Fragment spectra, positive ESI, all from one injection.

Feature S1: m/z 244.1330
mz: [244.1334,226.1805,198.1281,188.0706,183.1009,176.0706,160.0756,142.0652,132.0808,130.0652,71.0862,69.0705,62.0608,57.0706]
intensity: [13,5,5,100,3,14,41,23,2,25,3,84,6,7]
ion: ["C15H18NO2+ (precursor)",null,"C14H16N+ (CH2O2 lost)","C11H10NO2+ (C4H8 lost)",null,"C10H10NO2+ (C5H8 lost)","C10H10NO+ (C5H8O lost)","C10H8N+",null,"C9H8N+",null,"C5H9+","C2H8NO+","C4H9+"]
Result: Ion formula C15H18NO2+; adduct and structure open. It comes off at 336 s.

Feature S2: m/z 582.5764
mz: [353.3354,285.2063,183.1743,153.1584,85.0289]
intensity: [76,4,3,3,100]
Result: No annotation. It comes off at 333 s.

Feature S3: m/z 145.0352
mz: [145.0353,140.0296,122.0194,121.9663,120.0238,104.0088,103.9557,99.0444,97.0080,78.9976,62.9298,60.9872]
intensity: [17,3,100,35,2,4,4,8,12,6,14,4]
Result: No confident match or formula. It comes off at 318 s.

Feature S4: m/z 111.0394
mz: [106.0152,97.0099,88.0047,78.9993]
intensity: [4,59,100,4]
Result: No annotation. It comes off at 316 s.

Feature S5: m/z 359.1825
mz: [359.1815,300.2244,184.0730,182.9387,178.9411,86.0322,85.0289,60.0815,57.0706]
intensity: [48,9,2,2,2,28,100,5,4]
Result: No confident match or formula. It comes off at 344 s.

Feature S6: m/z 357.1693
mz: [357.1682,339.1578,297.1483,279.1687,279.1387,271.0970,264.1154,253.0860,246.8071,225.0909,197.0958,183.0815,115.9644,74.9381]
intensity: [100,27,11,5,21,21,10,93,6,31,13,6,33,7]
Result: Unknown. It comes off at 303 s.

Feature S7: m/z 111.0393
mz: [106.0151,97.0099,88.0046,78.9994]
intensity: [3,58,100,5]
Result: Unassigned. It comes off at 327 s.

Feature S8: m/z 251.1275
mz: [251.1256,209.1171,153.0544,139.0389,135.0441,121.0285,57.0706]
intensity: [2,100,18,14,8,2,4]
ion: ["C14H19O4+ (precursor)","C12H17O3+ (C2H2O lost)","C8H9O3+ (C6H10O lost)","C7H7O3+","C8H7O2+",null,"C4H9+"]
Result: Likely formula C14H18O4 ([M+H]+, ion C14H19O4+). It comes off at 342 s.

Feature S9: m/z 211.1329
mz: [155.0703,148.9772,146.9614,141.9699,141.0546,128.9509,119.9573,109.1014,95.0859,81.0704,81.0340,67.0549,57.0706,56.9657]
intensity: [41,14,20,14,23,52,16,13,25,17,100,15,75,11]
ion: ["C8H11O3+ (C4H8 lost)",null,null,null,"C7H9O3+ (C5H10 lost)",null,null,"C8H13+","C7H11+","C6H9+","C5H5O+","C5H7+","C4H9+",null]
Result: Likely formula C12H18O3 ([M+H]+, ion C12H19O3+). It comes off at 303 s.

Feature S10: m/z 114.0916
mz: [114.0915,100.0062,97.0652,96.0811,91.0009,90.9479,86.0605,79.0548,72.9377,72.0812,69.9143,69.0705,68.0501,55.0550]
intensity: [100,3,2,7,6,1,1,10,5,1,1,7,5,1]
ion: ["C6H12NO+ (precursor)",null,"C6H9O+ (NH3 lost)","C6H10N+ (H2O lost)",null,null,"C4H8NO+ (C2H4 lost)","C6H7+ (H2O + NH3 lost)",null,"C4H10N+ (C2H2O lost)",null,"C5H9+ (CH3NO lost)","C4H6N+ (C2H6O lost)","C4H7+ (C2H5NO lost)"]
Result: Ion formula C6H12NO+; adduct and structure open. It comes off at 331 s.

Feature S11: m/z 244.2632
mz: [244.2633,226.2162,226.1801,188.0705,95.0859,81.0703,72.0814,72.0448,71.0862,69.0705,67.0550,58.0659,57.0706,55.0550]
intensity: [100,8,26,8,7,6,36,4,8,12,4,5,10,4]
ion: ["C15H34NO+ (precursor)",null,null,null,"C7H11+","C6H9+","C4H10N+",null,"C5H11+","C5H9+","C5H7+","C3H8N+","C4H9+","C4H7+"]
Result: Ion formula C15H34NO+; adduct and structure open. It comes off at 343 s.

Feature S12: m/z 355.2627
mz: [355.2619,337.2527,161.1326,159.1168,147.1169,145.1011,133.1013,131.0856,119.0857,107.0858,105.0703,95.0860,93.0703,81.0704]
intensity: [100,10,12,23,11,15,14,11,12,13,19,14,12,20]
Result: Not annotated. It comes off at 304 s.

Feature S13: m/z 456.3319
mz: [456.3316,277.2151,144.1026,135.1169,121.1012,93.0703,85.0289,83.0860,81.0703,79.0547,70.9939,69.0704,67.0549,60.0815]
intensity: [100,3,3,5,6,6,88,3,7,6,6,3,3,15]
ion: ["C25H46NO6+ (precursor)",null,null,"C10H15+","C9H13+","C7H9+","C4H5O2+",null,"C6H9+","C6H7+",null,null,null,"C3H10N+"]
Result: CAR 18:2;O2, C25H45NO6, [M+H]+; acylcarnitine by its class-specific fragments. It comes off at 330 s.

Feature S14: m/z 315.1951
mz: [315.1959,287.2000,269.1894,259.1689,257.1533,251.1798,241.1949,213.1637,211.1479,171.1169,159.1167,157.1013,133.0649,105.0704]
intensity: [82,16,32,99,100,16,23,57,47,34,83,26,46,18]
ion: ["C20H27O3+ (precursor)",null,null,"C17H23O2+ (C3H4O lost)","C17H21O2+ (C3H6O lost)","C19H23+ (CH2O2 + H2O lost)","C18H25+ (C2H2O3 lost)","C16H21+","C16H19+","C13H15+","C12H15+","C12H13+","C9H9O+","C8H9+"]
Result: Ion formula C20H27O3+; adduct and structure open. It comes off at 338 s.

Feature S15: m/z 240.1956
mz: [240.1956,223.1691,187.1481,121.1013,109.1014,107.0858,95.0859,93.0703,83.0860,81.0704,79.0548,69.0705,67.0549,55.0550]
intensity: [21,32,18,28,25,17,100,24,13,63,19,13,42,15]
ion: ["C14H26NO2+ (precursor)","C14H23O2+ (NH3 lost)","C14H19+ (2 H2O + NH3 lost)","C9H13+","C8H13+","C8H11+","C7H11+","C7H9+","C6H11+","C6H9+","C6H7+","C5H9+","C5H7+","C4H7+"]
Result: Ion formula C14H26NO2+; adduct and structure open. It comes off at 329 s.

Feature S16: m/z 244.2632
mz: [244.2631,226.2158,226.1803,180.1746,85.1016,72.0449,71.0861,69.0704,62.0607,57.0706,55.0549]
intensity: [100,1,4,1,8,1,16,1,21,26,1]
ion: ["C15H34NO+ (precursor)",null,null,null,"C6H13+",null,"C5H11+",null,"C2H8NO+","C4H9+","C4H7+"]
Result: Ion formula C15H34NO+; adduct and structure open. It comes off at 321 s.

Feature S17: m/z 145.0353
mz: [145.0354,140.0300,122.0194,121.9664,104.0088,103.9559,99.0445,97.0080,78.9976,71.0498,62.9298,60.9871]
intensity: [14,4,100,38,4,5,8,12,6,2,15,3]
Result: Not annotated. It comes off at 307 s.

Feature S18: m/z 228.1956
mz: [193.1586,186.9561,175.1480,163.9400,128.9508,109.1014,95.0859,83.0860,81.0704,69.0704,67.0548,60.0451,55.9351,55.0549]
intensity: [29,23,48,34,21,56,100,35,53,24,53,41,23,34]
ion: ["C13H21O+ (H2O + NH3 lost)",null,"C13H19+ (2 H2O + NH3 lost)",null,null,"C8H13+","C7H11+","C6H11+","C6H9+","C5H9+","C5H7+","C2H6NO+",null,"C4H7+"]
Result: Ion formula C13H26NO2+; adduct and structure open. It comes off at 317 s.

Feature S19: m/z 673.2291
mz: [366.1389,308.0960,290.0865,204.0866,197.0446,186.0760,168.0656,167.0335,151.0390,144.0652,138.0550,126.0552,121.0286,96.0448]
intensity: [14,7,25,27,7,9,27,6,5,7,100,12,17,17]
ion: ["C14H24NO10+",null,null,"C8H14NO5+","C9H9O5+","C8H12NO4+","C8H10NO3+","C8H7O4+","C8H7O3+","C6H10NO3+","C7H8NO2+","C6H8NO2+","C7H5O2+","C5H6NO+"]
Result: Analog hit: 6'-SLN | CC(=O)NC1C(O)OC(CO)C(OC2OC(COC3(C(=O)O)CC(O)C(NC(C)=O)C(C(O)C(O)CO)O3)C(O)C(O)C2O)C1O | [M+H-H2O]+ | delta +15.9949 | +O. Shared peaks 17, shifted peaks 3. That gives C25H41N2O19+. Probably an extra oxygen (hydroxylated or oxidized form); the site is not known. It comes off at 312 s.

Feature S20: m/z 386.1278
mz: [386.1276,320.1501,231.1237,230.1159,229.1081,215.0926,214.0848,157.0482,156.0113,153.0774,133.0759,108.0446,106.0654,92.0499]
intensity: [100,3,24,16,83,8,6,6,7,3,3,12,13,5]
ion: ["C18H20N5O3S+ (precursor)",null,"C12H15N4O+","C12H14N4O+•","C12H13N4O+","C11H11N4O+",null,null,"C6H6NO2S+",null,"C8H9N2+","C6H6NO+","C7H8N+","C6H6N+"]
Result: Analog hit: Sulfapyrazole | Cc1cc(NS(=O)(=O)c2ccc(N)cc2)n(-c2ccccc2)n1 | [M+H]+ | delta +57.0215 | +C2H3NO. 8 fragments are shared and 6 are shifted. So [M+H]+ of C18H19N5O3S. The formula is firmer than the structure. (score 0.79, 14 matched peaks). It comes off at 341 s.

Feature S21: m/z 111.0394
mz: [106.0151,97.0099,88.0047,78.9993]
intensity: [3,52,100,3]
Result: No confident match or formula. It comes off at 304 s.

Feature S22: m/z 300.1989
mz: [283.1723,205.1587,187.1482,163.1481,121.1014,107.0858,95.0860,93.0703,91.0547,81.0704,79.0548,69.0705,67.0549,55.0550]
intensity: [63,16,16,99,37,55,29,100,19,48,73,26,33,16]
ion: ["C16H27O2S+ (NH3 lost)","C14H21O+ (C2H9NOS lost)","C14H19+","C12H19+","C9H13+","C8H11+","C7H11+","C7H9+","C7H7+","C6H9+","C6H7+","C5H9+","C5H7+","C4H7+"]
Result: Ion formula C16H30NO2S+; adduct and structure open. It comes off at 308 s.

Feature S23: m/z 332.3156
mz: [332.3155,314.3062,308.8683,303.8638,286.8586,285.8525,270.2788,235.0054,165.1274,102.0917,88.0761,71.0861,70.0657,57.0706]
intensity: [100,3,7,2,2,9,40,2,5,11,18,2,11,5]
ion: ["C19H42NO3+ (precursor)","C19H40NO2+ (H2O lost)",null,null,null,null,"C17H36NO+ (C2H6O2 lost)",null,"C11H17O+","C5H12NO+","C4H10NO+","C5H11+","C4H8N+","C4H9+"]
Result: Ion formula C19H42NO3+; adduct and structure open. It comes off at 335 s.

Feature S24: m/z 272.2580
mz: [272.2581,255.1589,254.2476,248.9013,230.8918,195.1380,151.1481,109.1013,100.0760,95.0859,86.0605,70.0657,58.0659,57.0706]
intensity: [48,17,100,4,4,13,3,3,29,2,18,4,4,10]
ion: ["C16H34NO2+ (precursor)",null,"C16H32NO+ (H2O lost)",null,null,null,null,null,"C5H10NO+",null,"C4H8NO+",null,"C3H8N+","C4H9+"]
Result: Likely formula C16H33NO2 ([M+H]+, ion C16H34NO2+). It comes off at 323 s.
Ranked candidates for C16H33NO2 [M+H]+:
CCCCCCCCCCCCN1CCOC(O)C1 (in silico), p=0.11
something else, p=0.89

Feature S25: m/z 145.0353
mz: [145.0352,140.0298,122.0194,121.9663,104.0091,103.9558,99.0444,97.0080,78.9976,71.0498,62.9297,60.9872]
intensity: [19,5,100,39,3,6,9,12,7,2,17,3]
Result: No confident match or formula. It comes off at 341 s.

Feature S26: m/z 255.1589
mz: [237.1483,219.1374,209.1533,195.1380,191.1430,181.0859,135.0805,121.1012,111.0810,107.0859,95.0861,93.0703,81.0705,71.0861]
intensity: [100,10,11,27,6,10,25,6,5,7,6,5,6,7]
ion: ["C14H21O3+ (H2O lost)",null,"C13H21O2+ (CH2O2 lost)","C12H19O2+ (C2H4O2 lost)","C13H19O+ (CH2O2 + H2O lost)","C10H13O3+ (C4H10O lost)","C9H11O+","C9H13+","C7H11O+","C8H11+","C7H11+","C7H9+","C6H9+","C5H11+"]
Result: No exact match. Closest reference: 2-(6-hydroxy-6-methyloctyl)-2H-furan-5-one, CCC(C)(O)CCCCCC1C=CC(=O)O1 ([M+H-H2O]+ 209.1536), shifted by +46.0055 (+CH2O2). 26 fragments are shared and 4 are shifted. Ion formula C14H23O4+. Treat the relationship as a lead only. It comes off at 311 s.

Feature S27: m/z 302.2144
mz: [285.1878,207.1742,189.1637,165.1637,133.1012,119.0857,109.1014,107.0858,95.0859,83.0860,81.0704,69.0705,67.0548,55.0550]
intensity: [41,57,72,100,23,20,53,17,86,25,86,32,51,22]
ion: ["C16H29O2S+ (NH3 lost)","C14H23O+ (C2H9NOS lost)","C14H21+","C12H21+","C10H13+","C9H11+","C8H13+","C8H11+","C7H11+","C6H11+","C6H9+","C5H9+","C5H7+","C4H7+"]
Result: Tentative composition C16H32NO2S+. It comes off at 324 s.

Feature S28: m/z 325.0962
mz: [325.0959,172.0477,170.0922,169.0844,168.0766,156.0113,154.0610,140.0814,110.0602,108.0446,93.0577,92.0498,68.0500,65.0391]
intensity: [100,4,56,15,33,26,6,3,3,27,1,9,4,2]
ion: ["C13H17N4O4S+ (precursor)",null,"C7H12N3O2+","C7H11N3O2+•","C7H10N3O2+","C6H6NO2S+",null,"C6H10N3O+","C6H8NO+","C6H6NO+",null,"C6H6N+","C4H6N+","C5H5+"]
Result: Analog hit: Sulfametomidine | COc1cc(NS(=O)(=O)c2ccc(N)cc2)nc(C)n1 | [M+H]+ | delta +30.0106 | +CH2O. (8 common, 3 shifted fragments) Likely C13H16N4O4S, observed as [M+H]+. The link is tentative. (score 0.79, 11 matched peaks). It comes off at 313 s.

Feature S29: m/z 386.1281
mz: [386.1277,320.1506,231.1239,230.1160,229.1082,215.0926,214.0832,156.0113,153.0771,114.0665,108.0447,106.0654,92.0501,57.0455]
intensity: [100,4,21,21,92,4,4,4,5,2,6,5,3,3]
ion: ["C18H20N5O3S+ (precursor)",null,"C12H15N4O+","C12H14N4O+•","C12H13N4O+","C11H11N4O+",null,"C6H6NO2S+",null,null,"C6H6NO+","C7H8N+","C6H6N+",null]
Result: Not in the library, but it fragments like Sulfapyrazole (Cc1cc(NS(=O)(=O)c2ccc(N)cc2)n(-c2ccccc2)n1) offset by +57.0215 = +C2H3NO. 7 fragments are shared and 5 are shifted. That gives C18H19N5O3S ([M+H]+). The formula is firmer than the structure. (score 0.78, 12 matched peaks). It comes off at 307 s.

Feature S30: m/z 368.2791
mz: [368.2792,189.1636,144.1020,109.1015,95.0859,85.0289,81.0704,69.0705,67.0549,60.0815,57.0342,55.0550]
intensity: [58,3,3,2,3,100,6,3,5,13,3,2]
ion: ["C21H38NO4+ (precursor)",null,null,null,null,"C4H5O2+","C6H9+",null,"C5H7+","C3H10N+",null,null]
Result: Level 3: CAR 14:2 | C21H37NO4 | [M+H]+. The chain is known only by its carbons and double bonds. It comes off at 333 s.

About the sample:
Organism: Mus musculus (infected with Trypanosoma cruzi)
Mass spectrometer: Q Exactive
Method: polar C18, positive mode, Q Exactive
Material: blood plasma
Health: acute Chagas disease
Extract: methanol (100%)
Latitude and longitude as deposited: 35.19 N, 97.44 W
Treatment: vehicle
Data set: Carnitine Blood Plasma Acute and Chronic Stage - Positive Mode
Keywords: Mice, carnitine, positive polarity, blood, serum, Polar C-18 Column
